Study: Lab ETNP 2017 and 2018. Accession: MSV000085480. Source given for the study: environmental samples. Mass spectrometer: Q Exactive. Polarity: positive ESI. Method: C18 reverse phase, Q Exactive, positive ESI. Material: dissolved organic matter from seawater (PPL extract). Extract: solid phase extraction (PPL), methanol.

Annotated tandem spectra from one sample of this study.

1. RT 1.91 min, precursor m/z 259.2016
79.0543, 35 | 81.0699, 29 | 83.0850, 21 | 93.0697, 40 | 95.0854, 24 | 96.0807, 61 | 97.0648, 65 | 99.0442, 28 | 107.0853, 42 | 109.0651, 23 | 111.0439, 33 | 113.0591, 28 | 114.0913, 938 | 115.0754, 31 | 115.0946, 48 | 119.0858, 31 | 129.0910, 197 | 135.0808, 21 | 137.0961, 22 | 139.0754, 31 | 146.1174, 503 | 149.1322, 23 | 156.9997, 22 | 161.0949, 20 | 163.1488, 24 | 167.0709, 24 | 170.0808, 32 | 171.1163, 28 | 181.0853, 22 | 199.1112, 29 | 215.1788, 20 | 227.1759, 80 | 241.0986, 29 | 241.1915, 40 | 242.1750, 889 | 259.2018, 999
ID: Likely formula C13H26N2O3 ([M+H]+, ion C13H27N2O3+). Likely class: Fatty Acyls. (p = 0.95).
Candidates for C13H26N2O3 [M+H]+, with the chance of each: methyl 6-(6-aminohexanoylamino)hexanoate, COC(=O)CCCCCNC(=O)CCCCCN (in silico) 21%; other 79%
Annotated peaks: 93.0697 = C7H9+ (C6H18N2O3 lost); 96.0807 = C6H10N+ (C7H17NO3 lost); 97.0648 = C6H9O+ (C7H18N2O2 lost); 107.0853 = C8H11+ (C5H16N2O3 lost); 114.0913 = C6H12NO+ (C7H15NO2 lost); 129.0910 = C7H13O2+ (C6H14N2O lost); 146.1174 = C7H16NO2+ (C6H11NO lost); 227.1759 = C12H23N2O2+ (CH4O lost); 241.1915 = C13H25N2O2+ (H2O lost); 242.1750 = C13H24NO3+ (NH3 lost); 259.2018 = C13H27N2O3+ (precursor)

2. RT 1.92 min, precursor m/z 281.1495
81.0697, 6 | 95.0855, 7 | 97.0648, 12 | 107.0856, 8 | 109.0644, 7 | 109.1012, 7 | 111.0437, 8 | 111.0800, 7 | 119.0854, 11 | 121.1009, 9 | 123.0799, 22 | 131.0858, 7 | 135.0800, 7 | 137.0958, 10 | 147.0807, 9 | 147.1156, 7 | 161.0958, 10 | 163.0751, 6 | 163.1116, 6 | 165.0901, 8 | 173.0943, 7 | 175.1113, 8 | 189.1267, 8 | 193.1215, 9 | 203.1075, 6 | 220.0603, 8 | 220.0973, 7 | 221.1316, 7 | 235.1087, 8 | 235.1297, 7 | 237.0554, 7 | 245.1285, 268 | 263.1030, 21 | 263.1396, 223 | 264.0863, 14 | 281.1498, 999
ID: The ion is C14H21N2O4+. (p = 0.99).
Candidates for C14H20N2O4 [M+H]+, with the chance of each: NCCCC(NC(Cc1ccccc1)C(=O)O)C(=O)O 15%; 2,5-bis(propylamino)terephthalic acid, CCCNc1cc(C(=O)O)c(NCCC)cc1C(=O)O 9%; other 76%
Annotated peaks: 97.0648 = C6H9O+ (C8H12N2O3 lost); 119.0854 = C9H11+ (C5H10N2O4 lost); 123.0799 = C8H11O+ (C6H10N2O3 lost); 245.1285 = C14H17N2O2+ (2 H2O lost); 263.1396 = C14H19N2O3+ (H2O lost); 281.1498 = C14H21N2O4+ (precursor)

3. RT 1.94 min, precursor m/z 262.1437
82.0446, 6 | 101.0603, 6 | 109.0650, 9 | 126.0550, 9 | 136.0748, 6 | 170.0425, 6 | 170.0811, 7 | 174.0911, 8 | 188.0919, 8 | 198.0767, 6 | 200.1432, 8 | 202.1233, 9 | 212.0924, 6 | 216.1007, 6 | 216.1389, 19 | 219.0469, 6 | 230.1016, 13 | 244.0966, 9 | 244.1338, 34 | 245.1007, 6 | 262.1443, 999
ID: The ion is C15H20NO3+. (p = 0.97).
Annotated peaks: 101.0603 = C5H9O2+ (C10H11NO lost); 109.0650 = C7H9O+ (C8H11NO2 lost); 126.0550 = C6H8NO2+ (C9H12O lost); 136.0748 = C8H10NO+ (C7H10O2 lost); 170.0811 = C8H12NO3+ (C7H8 lost); 174.0911 = C11H12NO+ (C4H8O2 lost); 200.1432 = C14H18N+ (CH2O3 lost); 202.1233 = C13H16NO+ (C2H4O2 lost); 216.1389 = C14H18NO+ (CH2O2 lost); 244.1338 = C15H18NO2+ (H2O lost); 262.1443 = C15H20NO3+ (precursor)

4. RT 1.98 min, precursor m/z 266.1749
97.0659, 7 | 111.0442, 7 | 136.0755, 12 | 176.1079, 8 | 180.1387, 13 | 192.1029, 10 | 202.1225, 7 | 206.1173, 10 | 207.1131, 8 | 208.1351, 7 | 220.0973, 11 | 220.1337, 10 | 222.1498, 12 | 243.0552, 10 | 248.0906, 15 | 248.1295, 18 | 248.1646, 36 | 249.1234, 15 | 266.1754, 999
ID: The ion is C15H24NO3+. (p = 0.91).
Annotated peaks: 111.0442 = C6H7O2+ (C9H17NO lost); 136.0755 = C8H10NO+ (C7H14O2 lost); 176.1079 = C11H14NO+ (C4H10O2 lost); 180.1387 = C11H18NO+ (C4H6O2 lost); 192.1029 = C11H14NO2+ (C4H10O lost); 202.1225 = C13H16NO+ (C2H8O2 lost); 206.1173 = C12H16NO2+ (C3H8O lost); 220.1337 = C13H18NO2+ (C2H6O lost); 222.1498 = C13H20NO2+ (C2H4O lost); 248.1646 = C15H22NO2+ (H2O lost); 266.1754 = C15H24NO3+ (precursor)

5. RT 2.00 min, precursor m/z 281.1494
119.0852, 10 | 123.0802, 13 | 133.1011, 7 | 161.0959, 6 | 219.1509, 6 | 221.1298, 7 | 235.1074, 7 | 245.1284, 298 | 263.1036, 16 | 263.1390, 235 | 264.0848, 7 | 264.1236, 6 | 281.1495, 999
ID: The ion is C14H21N2O4+. (p = 0.99).
Candidates for C14H20N2O4 [M+H]+, with the chance of each: NCCCC(NC(Cc1ccccc1)C(=O)O)C(=O)O 16%; 2,5-bis(propylamino)terephthalic acid, CCCNc1cc(C(=O)O)c(NCCC)cc1C(=O)O 9%; other 75%
Annotated peaks: 123.0802 = C8H11O+ (C6H10N2O3 lost); 245.1284 = C14H17N2O2+ (2 H2O lost); 263.1390 = C14H19N2O3+ (H2O lost); 281.1495 = C14H21N2O4+ (precursor)

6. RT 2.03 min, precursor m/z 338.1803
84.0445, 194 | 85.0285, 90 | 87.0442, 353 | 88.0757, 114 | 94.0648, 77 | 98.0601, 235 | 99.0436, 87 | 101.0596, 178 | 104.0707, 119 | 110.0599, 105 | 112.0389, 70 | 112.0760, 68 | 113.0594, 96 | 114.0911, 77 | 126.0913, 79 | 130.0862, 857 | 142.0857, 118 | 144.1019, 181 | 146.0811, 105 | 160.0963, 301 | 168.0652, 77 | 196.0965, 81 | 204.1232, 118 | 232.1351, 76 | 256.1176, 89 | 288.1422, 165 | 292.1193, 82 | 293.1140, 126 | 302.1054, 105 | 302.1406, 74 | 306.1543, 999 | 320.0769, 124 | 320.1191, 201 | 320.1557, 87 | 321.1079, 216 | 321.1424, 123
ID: Likely formula C14H27NO8 ([M+H]+, ion C14H28NO8+). Likely class: Organooxygen compounds. (p = 0.95).
Annotated peaks: 84.0445 = C4H6NO+; 85.0285 = C4H5O2+; 87.0442 = C4H7O2+; 88.0757 = C4H10NO+; 94.0648 = C6H8N+; 98.0601 = C5H8NO+; 99.0436 = C5H7O2+; 101.0596 = C5H9O2+; 104.0707 = C4H10NO2+; 110.0599 = C6H8NO+; 112.0389 = C5H6NO2+; 112.0760 = C6H10NO+; 113.0594 = C6H9O2+; 114.0911 = C6H12NO+; 126.0913 = C7H12NO+; 130.0862 = C6H12NO2+; 142.0857 = C7H12NO2+ (C7H16O6 lost); 144.1019 = C7H14NO2+ (C7H14O6 lost); 146.0811 = C6H12NO3+ (C8H16O5 lost); 160.0963 = C7H14NO3+ (C7H14O5 lost); 168.0652 = C8H10NO3+ (C6H18O5 lost); 204.1232 = C9H18NO4+ (C5H10O4 lost); 256.1176 = C12H18NO5+ (C2H10O3 lost); 306.1543 = C13H24NO7+ (CH4O lost)

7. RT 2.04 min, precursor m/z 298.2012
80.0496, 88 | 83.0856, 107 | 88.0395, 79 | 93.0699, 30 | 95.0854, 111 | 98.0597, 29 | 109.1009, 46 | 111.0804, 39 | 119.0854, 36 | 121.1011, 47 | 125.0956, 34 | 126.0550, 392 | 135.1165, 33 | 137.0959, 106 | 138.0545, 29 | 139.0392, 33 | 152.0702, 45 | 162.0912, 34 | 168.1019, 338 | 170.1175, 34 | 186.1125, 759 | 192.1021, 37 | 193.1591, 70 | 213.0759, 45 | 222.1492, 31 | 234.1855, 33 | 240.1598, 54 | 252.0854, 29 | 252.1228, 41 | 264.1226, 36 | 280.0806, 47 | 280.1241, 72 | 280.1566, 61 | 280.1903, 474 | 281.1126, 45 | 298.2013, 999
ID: The ion is C16H28NO4+. (p = 1.00).
Annotated peaks: 80.0496 = C5H6N+; 83.0856 = C6H11+; 88.0395 = C3H6NO2+; 95.0854 = C7H11+; 109.1009 = C8H13+ (C8H15NO4 lost); 111.0804 = C7H11O+ (C9H17NO3 lost); 119.0854 = C9H11+ (C7H17NO4 lost); 121.1011 = C9H13+ (C7H15NO4 lost); 125.0956 = C8H13O+ (C8H15NO3 lost); 126.0550 = C6H8NO2+ (C10H20O2 lost); 135.1165 = C10H15+ (C6H13NO4 lost); 137.0959 = C9H13O+ (C7H15NO3 lost); 139.0392 = C7H7O3+ (C9H21NO lost); 152.0702 = C8H10NO2+ (C8H18O2 lost); 162.0912 = C10H12NO+ (C6H16O3 lost); 168.1019 = C9H14NO2+ (C7H14O2 lost); 170.1175 = C9H16NO2+ (C7H12O2 lost); 186.1125 = C9H16NO3+ (C7H12O lost); 193.1591 = C13H21O+ (C3H7NO3 lost); 222.1492 = C13H20NO2+ (C3H8O2 lost); 234.1855 = C15H24NO+ (CH2O2 + H2O lost); 240.1598 = C13H22NO3+ (C3H6O lost); 280.1903 = C16H26NO3+ (H2O lost); 298.2013 = C16H28NO4+ (precursor)

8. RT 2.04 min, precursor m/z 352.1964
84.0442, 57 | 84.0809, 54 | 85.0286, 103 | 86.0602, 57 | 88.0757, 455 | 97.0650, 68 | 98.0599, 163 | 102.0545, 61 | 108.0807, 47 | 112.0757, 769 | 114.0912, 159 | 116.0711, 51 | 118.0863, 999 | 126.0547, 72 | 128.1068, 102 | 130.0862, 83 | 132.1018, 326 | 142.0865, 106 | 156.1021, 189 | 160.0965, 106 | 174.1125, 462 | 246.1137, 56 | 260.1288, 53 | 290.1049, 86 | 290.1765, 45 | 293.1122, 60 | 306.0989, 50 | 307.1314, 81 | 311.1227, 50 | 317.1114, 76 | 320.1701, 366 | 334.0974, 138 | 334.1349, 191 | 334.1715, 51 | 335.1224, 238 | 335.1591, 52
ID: Likely formula C15H29NO8 ([M+H]+, ion C15H30NO8+). Likely class: Organooxygen compounds. (p = 0.93).
Annotated peaks: 84.0442 = C4H6NO+; 84.0809 = C5H10N+; 85.0286 = C4H5O2+; 86.0602 = C4H8NO+; 88.0757 = C4H10NO+; 97.0650 = C6H9O+; 98.0599 = C5H8NO+; 102.0545 = C4H8NO2+; 108.0807 = C7H10N+; 112.0757 = C6H10NO+; 114.0912 = C6H12NO+; 116.0711 = C5H10NO2+; 118.0863 = C5H12NO2+; 126.0547 = C6H8NO2+; 128.1068 = C7H14NO+; 130.0862 = C6H12NO2+; 132.1018 = C6H14NO2+; 142.0865 = C7H12NO2+; 156.1021 = C8H14NO2+ (C7H16O6 lost); 160.0965 = C7H14NO3+ (C8H16O5 lost); 174.1125 = C8H16NO3+ (C7H14O5 lost); 320.1701 = C14H26NO7+ (CH4O lost)

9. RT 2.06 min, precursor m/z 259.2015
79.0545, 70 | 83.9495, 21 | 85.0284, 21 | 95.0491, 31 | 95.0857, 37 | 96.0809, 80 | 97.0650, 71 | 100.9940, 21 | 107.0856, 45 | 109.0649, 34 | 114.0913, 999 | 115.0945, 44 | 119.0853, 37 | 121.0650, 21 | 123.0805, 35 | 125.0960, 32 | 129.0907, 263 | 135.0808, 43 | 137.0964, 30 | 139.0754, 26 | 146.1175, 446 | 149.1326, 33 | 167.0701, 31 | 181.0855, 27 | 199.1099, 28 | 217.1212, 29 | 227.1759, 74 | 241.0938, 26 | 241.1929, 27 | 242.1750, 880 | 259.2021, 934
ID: Likely formula C13H26N2O3 ([M+H]+, ion C13H27N2O3+). Likely class: Fatty Acyls. (p = 0.97).
Candidates for C13H26N2O3 [M+H]+, with the chance of each: methyl 6-(6-aminohexanoylamino)hexanoate, COC(=O)CCCCCNC(=O)CCCCCN (in silico) 14%; other 86%
Annotated peaks: 79.0545 = C6H7+ (C7H20N2O3 lost); 96.0809 = C6H10N+ (C7H17NO3 lost); 97.0650 = C6H9O+ (C7H18N2O2 lost); 107.0856 = C8H11+ (C5H16N2O3 lost); 114.0913 = C6H12NO+ (C7H15NO2 lost); 129.0907 = C7H13O2+ (C6H14N2O lost); 135.0808 = C9H11O+ (C4H16N2O2 lost); 146.1175 = C7H16NO2+ (C6H11NO lost); 227.1759 = C12H23N2O2+ (CH4O lost); 242.1750 = C13H24NO3+ (NH3 lost); 259.2021 = C13H27N2O3+ (precursor)

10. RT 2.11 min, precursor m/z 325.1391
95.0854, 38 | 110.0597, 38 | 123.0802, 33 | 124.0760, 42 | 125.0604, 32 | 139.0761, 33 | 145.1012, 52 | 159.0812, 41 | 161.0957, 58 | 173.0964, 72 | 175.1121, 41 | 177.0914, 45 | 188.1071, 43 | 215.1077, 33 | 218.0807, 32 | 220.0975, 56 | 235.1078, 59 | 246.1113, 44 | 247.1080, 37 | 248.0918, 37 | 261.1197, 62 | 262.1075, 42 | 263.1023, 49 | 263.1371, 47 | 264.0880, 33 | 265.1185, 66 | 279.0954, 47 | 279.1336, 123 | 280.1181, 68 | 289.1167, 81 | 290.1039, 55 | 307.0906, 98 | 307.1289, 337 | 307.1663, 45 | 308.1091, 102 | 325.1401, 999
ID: The ion is C15H21N2O6+. (p = 0.92).
Annotated peaks: 95.0854 = C7H11+; 110.0597 = C6H8NO+; 123.0802 = C8H11O+; 124.0760 = C7H10NO+; 125.0604 = C7H9O2+; 139.0761 = C8H11O2+ (C7H10N2O4 lost); 145.1012 = C11H13+ (C4H8N2O6 lost); 159.0812 = C11H11O+ (C4H10N2O5 lost); 161.0957 = C11H13O+ (C4H8N2O5 lost); 173.0964 = C12H13O+ (C3H8N2O5 lost); 175.1121 = C12H15O+ (C3H6N2O5 lost); 177.0914 = C11H13O2+ (C4H8N2O4 lost); 188.1071 = C12H14NO+ (C3H7NO5 lost); 218.0807 = C12H12NO3+ (C3H9NO3 lost); 220.0975 = C12H14NO3+ (C3H7NO3 lost); 235.1078 = C12H15N2O3+ (C3H6O3 lost); 247.1080 = C13H15N2O3+ (C2H6O3 lost); 248.0918 = C13H14NO4+ (C2H7NO2 lost); 262.1075 = C14H16NO4+ (CH5NO2 lost); 263.1023 = C13H15N2O4+ (C2H6O2 lost); 265.1185 = C13H17N2O4+ (C2H4O2 lost); 279.1336 = C14H19N2O4+ (CH2O2 lost); 280.1181 = C14H18NO5+ (CH3NO lost); 307.1289 = C15H19N2O5+ (H2O lost); 325.1401 = C15H21N2O6+ (precursor)

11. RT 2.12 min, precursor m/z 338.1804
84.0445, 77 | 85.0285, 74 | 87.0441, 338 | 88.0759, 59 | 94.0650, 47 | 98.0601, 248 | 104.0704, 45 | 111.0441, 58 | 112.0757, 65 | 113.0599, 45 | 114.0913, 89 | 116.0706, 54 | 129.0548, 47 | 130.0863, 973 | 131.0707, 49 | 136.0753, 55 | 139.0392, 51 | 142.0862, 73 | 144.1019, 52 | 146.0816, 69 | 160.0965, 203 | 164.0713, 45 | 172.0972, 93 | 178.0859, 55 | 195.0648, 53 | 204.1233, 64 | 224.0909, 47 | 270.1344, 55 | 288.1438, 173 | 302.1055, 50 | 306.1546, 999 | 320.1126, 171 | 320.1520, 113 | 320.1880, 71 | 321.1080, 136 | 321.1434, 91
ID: Likely formula C14H27NO8 ([M+H]+, ion C14H28NO8+). Likely class: Organooxygen compounds. (p = 0.96).
Annotated peaks: 84.0445 = C4H6NO+; 85.0285 = C4H5O2+; 87.0441 = C4H7O2+; 88.0759 = C4H10NO+; 94.0650 = C6H8N+; 98.0601 = C5H8NO+; 104.0704 = C4H10NO2+; 111.0441 = C6H7O2+; 112.0757 = C6H10NO+; 113.0599 = C6H9O2+; 114.0913 = C6H12NO+; 116.0706 = C5H10NO2+; 129.0548 = C6H9O3+; 130.0863 = C6H12NO2+; 131.0707 = C6H11O3+; 136.0753 = C8H10NO+; 139.0392 = C7H7O3+ (C7H21NO5 lost); 142.0862 = C7H12NO2+ (C7H16O6 lost); 144.1019 = C7H14NO2+ (C7H14O6 lost); 146.0816 = C6H12NO3+ (C8H16O5 lost); 160.0965 = C7H14NO3+ (C7H14O5 lost); 164.0713 = C9H10NO2+ (C5H18O6 lost); 172.0972 = C8H14NO3+ (C6H14O5 lost); 178.0859 = C10H12NO2+ (C4H16O6 lost); 204.1233 = C9H18NO4+ (C5H10O4 lost); 224.0909 = C11H14NO4+ (C3H14O4 lost); 270.1344 = C13H20NO5+ (CH8O3 lost); 288.1438 = C13H22NO6+ (CH6O2 lost); 306.1546 = C13H24NO7+ (CH4O lost)

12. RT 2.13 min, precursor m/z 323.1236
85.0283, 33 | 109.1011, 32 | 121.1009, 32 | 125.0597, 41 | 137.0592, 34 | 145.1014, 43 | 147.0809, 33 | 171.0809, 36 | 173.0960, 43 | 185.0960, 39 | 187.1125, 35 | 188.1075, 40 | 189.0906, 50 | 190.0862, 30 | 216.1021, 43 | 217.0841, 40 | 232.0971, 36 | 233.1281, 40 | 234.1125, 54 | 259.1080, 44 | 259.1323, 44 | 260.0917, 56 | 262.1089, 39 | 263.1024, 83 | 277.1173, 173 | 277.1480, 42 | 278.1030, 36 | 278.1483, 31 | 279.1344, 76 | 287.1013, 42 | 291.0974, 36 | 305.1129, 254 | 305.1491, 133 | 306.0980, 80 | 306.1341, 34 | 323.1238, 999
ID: The ion is C15H19N2O6+. (p = 0.95).
Annotated peaks: 85.0283 = C4H5O2+; 109.1011 = C8H13+; 121.1009 = C9H13+; 125.0597 = C7H9O2+ (C8H10N2O4 lost); 137.0592 = C8H9O2+ (C7H10N2O4 lost); 145.1014 = C11H13+ (C4H6N2O6 lost); 147.0809 = C10H11O+ (C5H8N2O5 lost); 171.0809 = C12H11O+ (C3H8N2O5 lost); 173.0960 = C12H13O+ (C3H6N2O5 lost); 185.0960 = C13H13O+ (C2H6N2O5 lost); 187.1125 = C13H15O+ (C2H4N2O5 lost); 188.1075 = C12H14NO+ (C3H5NO5 lost); 189.0906 = C12H13O2+ (C3H6N2O4 lost); 190.0862 = C11H12NO2+ (C4H7NO4 lost); 216.1021 = C13H14NO2+ (C2H5NO4 lost); 232.0971 = C13H14NO3+ (C2H5NO3 lost); 233.1281 = C13H17N2O2+ (C2H2O4 lost); 234.1125 = C13H16NO3+ (C2H3NO3 lost); 259.1080 = C14H15N2O3+ (CH2O2 + H2O lost); 260.0917 = C14H14NO4+ (CH5NO2 lost); 263.1024 = C13H15N2O4+ (C2H4O2 lost); 277.1173 = C14H17N2O4+ (CH2O2 lost); 278.1030 = C14H16NO5+ (CH3NO lost); 279.1344 = C14H19N2O4+ (CO2 lost); 291.0974 = C14H15N2O5+ (CH4O lost); 305.1129 = C15H17N2O5+ (H2O lost); 306.0980 = C15H16NO6+ (NH3 lost); 323.1238 = C15H19N2O6+ (precursor)

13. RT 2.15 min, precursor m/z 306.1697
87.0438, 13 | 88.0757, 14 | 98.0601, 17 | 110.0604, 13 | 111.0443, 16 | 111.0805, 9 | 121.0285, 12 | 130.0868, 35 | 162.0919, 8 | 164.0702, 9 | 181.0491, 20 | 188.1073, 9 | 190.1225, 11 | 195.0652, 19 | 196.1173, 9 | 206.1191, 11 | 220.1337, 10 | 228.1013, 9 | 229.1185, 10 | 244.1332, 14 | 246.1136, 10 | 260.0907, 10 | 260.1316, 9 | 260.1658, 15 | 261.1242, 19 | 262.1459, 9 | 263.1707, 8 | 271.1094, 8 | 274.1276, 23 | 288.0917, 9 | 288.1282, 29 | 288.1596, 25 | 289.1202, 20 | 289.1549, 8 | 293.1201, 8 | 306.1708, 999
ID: The ion is C17H24NO4+. (p = 0.98).
Annotated peaks: 87.0438 = C4H7O2+; 88.0757 = C4H10NO+; 98.0601 = C5H8NO+; 110.0604 = C6H8NO+ (C11H16O3 lost); 111.0443 = C6H7O2+ (C11H17NO2 lost); 111.0805 = C7H11O+ (C10H13NO3 lost); 121.0285 = C7H5O2+ (C10H19NO2 lost); 130.0868 = C6H12NO2+ (C11H12O2 lost); 162.0919 = C10H12NO+ (C7H12O3 lost); 164.0702 = C9H10NO2+ (C8H14O2 lost); 181.0491 = C9H9O4+ (C8H15N lost); 188.1073 = C12H14NO+ (C5H10O3 lost); 190.1225 = C12H16NO+ (C5H8O3 lost); 195.0652 = C10H11O4+ (C7H13N lost); 220.1337 = C13H18NO2+ (C4H6O2 lost); 228.1013 = C14H14NO2+ (C3H10O2 lost); 244.1332 = C15H18NO2+ (C2H6O2 lost); 288.1596 = C17H22NO3+ (H2O lost); 306.1708 = C17H24NO4+ (precursor)

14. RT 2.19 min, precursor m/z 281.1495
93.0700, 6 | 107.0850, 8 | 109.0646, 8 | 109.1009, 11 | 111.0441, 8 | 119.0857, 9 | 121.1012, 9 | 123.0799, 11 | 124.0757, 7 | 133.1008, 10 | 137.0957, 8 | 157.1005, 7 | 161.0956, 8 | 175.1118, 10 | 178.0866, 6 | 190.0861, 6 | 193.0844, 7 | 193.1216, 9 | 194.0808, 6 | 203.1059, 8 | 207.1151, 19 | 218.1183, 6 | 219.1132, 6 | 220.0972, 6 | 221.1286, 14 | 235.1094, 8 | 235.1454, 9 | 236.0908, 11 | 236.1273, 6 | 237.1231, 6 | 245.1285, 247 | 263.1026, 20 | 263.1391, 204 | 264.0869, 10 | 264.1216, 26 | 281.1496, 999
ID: The ion is C14H21N2O4+. (p = 0.99).
Candidates for C14H20N2O4 [M+H]+, with the chance of each: NCCCC(NC(Cc1ccccc1)C(=O)O)C(=O)O 16%; 2,5-bis(propylamino)terephthalic acid, CCCNc1cc(C(=O)O)c(NCCC)cc1C(=O)O 9%; other 75%
Annotated peaks: 109.1009 = C8H13+ (C6H8N2O4 lost); 123.0799 = C8H11O+ (C6H10N2O3 lost); 133.1008 = C10H13+ (C4H8N2O4 lost); 175.1118 = C12H15O+ (C2H6N2O3 lost); 221.1286 = C12H17N2O2+ (C2H4O2 lost); 236.0908 = C12H14NO4+ (C2H7N lost); 245.1285 = C14H17N2O2+ (2 H2O lost); 263.1391 = C14H19N2O3+ (H2O lost); 281.1496 = C14H21N2O4+ (precursor)

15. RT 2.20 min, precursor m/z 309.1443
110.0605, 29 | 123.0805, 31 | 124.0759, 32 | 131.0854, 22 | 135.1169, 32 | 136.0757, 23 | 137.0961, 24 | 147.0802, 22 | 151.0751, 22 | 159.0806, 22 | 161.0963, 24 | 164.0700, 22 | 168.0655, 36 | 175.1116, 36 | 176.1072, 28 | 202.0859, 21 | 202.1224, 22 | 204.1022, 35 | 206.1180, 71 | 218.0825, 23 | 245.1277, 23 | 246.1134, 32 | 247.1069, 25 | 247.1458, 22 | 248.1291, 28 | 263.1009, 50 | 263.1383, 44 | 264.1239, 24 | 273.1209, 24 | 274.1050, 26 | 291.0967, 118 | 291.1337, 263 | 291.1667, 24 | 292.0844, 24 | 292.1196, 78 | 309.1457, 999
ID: The ion is C15H21N2O5+. (p = 0.99).
Annotated peaks: 110.0605 = C6H8NO+ (C9H13NO4 lost); 123.0805 = C8H11O+ (C7H10N2O4 lost); 124.0759 = C7H10NO+ (C8H11NO4 lost); 131.0854 = C10H11+ (C5H10N2O5 lost); 135.1169 = C10H15+ (C5H6N2O5 lost); 136.0757 = C8H10NO+ (C7H11NO4 lost); 137.0961 = C9H13O+ (C6H8N2O4 lost); 147.0802 = C10H11O+ (C5H10N2O4 lost); 151.0751 = C9H11O2+ (C6H10N2O3 lost); 159.0806 = C11H11O+ (C4H10N2O4 lost); 161.0963 = C11H13O+ (C4H8N2O4 lost); 164.0700 = C9H10NO2+ (C6H11NO3 lost); 168.0655 = C8H10NO3+ (C7H11NO2 lost); 175.1116 = C12H15O+ (C3H6N2O4 lost); 176.1072 = C11H14NO+ (C4H7NO4 lost); 202.0859 = C12H12NO2+ (C3H9NO3 lost); 202.1224 = C13H16NO+ (C2H5NO4 lost); 204.1022 = C12H14NO2+ (C3H7NO3 lost); 206.1180 = C12H16NO2+ (C3H5NO3 lost); 245.1277 = C14H17N2O2+ (CH2O2 + H2O lost); 246.1134 = C14H16NO3+ (CH5NO2 lost); 247.1069 = C13H15N2O3+ (C2H6O2 lost); 263.1383 = C14H19N2O3+ (CH2O2 lost); 264.1239 = C14H18NO4+ (CH3NO lost); 291.1337 = C15H19N2O4+ (H2O lost); 309.1457 = C15H21N2O5+ (precursor)

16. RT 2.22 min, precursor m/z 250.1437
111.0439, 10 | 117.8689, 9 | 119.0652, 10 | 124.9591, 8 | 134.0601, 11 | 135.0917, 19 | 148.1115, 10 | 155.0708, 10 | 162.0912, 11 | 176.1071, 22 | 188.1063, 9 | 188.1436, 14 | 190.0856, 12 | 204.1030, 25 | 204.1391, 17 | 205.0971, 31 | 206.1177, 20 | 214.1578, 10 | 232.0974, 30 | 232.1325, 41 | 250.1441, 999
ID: The ion is C14H20NO3+. (p = 1.00).
Annotated peaks: 111.0439 = C6H7O2+ (C8H13NO lost); 134.0601 = C8H8NO+ (C6H12O2 lost); 148.1115 = C10H14N+ (C4H6O3 lost); 155.0708 = C8H11O3+ (C6H9N lost); 162.0912 = C10H12NO+ (C4H8O2 lost); 176.1071 = C11H14NO+ (C3H6O2 lost); 188.1063 = C12H14NO+ (C2H6O2 lost); 188.1436 = C13H18N+ (CH2O3 lost); 190.0856 = C11H12NO2+ (C3H8O lost); 204.1391 = C13H18NO+ (CH2O2 lost); 206.1177 = C12H16NO2+ (C2H4O lost); 232.1325 = C14H18NO2+ (H2O lost); 250.1441 = C14H20NO3+ (precursor)

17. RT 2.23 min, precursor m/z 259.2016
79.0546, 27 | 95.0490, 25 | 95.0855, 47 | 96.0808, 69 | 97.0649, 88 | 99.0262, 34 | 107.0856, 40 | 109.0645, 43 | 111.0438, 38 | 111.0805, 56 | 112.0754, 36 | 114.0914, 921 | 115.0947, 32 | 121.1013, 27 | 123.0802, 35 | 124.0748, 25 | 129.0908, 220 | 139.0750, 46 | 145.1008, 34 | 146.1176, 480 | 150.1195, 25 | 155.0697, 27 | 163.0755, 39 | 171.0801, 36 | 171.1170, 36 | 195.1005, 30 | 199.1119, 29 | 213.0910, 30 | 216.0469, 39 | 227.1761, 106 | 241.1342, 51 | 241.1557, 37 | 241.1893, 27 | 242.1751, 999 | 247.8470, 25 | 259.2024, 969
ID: Likely formula C13H26N2O3 ([M+H]+, ion C13H27N2O3+). Likely class: Fatty Acyls. (p = 0.95).
Candidates for C13H26N2O3 [M+H]+, with the chance of each: methyl 6-(6-aminohexanoylamino)hexanoate, COC(=O)CCCCCNC(=O)CCCCCN (in silico) 14%; other 86%
Annotated peaks: 95.0855 = C7H11+ (C6H16N2O3 lost); 96.0808 = C6H10N+ (C7H17NO3 lost); 97.0649 = C6H9O+ (C7H18N2O2 lost); 109.0645 = C7H9O+ (C6H18N2O2 lost); 111.0805 = C7H11O+ (C6H16N2O2 lost); 114.0914 = C6H12NO+ (C7H15NO2 lost); 129.0908 = C7H13O2+ (C6H14N2O lost); 139.0750 = C8H11O2+ (C5H16N2O lost); 146.1176 = C7H16NO2+ (C6H11NO lost); 227.1761 = C12H23N2O2+ (CH4O lost); 242.1751 = C13H24NO3+ (NH3 lost); 259.2024 = C13H27N2O3+ (precursor)

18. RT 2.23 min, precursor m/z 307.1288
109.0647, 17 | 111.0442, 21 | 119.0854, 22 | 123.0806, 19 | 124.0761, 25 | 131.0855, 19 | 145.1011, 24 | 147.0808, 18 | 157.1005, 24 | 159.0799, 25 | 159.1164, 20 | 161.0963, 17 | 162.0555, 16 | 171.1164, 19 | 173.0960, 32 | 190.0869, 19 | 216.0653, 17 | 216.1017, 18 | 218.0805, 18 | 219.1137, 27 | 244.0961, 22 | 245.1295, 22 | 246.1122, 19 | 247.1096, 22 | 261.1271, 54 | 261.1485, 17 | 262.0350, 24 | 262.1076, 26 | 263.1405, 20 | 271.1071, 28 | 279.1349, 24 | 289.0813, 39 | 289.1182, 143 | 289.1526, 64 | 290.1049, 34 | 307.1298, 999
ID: The ion is C15H19N2O5+. (p = 1.00).
Annotated peaks: 109.0647 = C7H9O+ (C8H10N2O4 lost); 111.0442 = C6H7O2+ (C9H12N2O3 lost); 119.0854 = C9H11+ (C6H8N2O5 lost); 123.0806 = C8H11O+ (C7H8N2O4 lost); 124.0761 = C7H10NO+ (C8H9NO4 lost); 131.0855 = C10H11+ (C5H8N2O5 lost); 145.1011 = C11H13+ (C4H6N2O5 lost); 147.0808 = C10H11O+ (C5H8N2O4 lost); 157.1005 = C12H13+ (C3H6N2O5 lost); 159.0799 = C11H11O+ (C4H8N2O4 lost); 159.1164 = C12H15+ (C3H4N2O5 lost); 161.0963 = C11H13O+ (C4H6N2O4 lost); 162.0555 = C9H8NO2+ (C6H11NO3 lost); 171.1164 = C13H15+ (C2H4N2O5 lost); 173.0960 = C12H13O+ (C3H6N2O4 lost); 190.0869 = C11H12NO2+ (C4H7NO3 lost); 216.0653 = C12H10NO3+ (C3H9NO2 lost); 216.1017 = C13H14NO2+ (C2H5NO3 lost); 218.0805 = C12H12NO3+ (C3H7NO2 lost); 219.1137 = C12H15N2O2+ (C3H4O3 lost); 244.0961 = C14H14NO3+ (CH5NO2 lost); 246.1122 = C14H16NO3+ (CH3NO2 lost); 262.1076 = C14H16NO4+ (CH3NO lost); 271.1071 = C15H15N2O3+ (2 H2O lost); 279.1349 = C14H19N2O4+ (CO lost); 289.1182 = C15H17N2O4+ (H2O lost); 307.1298 = C15H19N2O5+ (precursor)
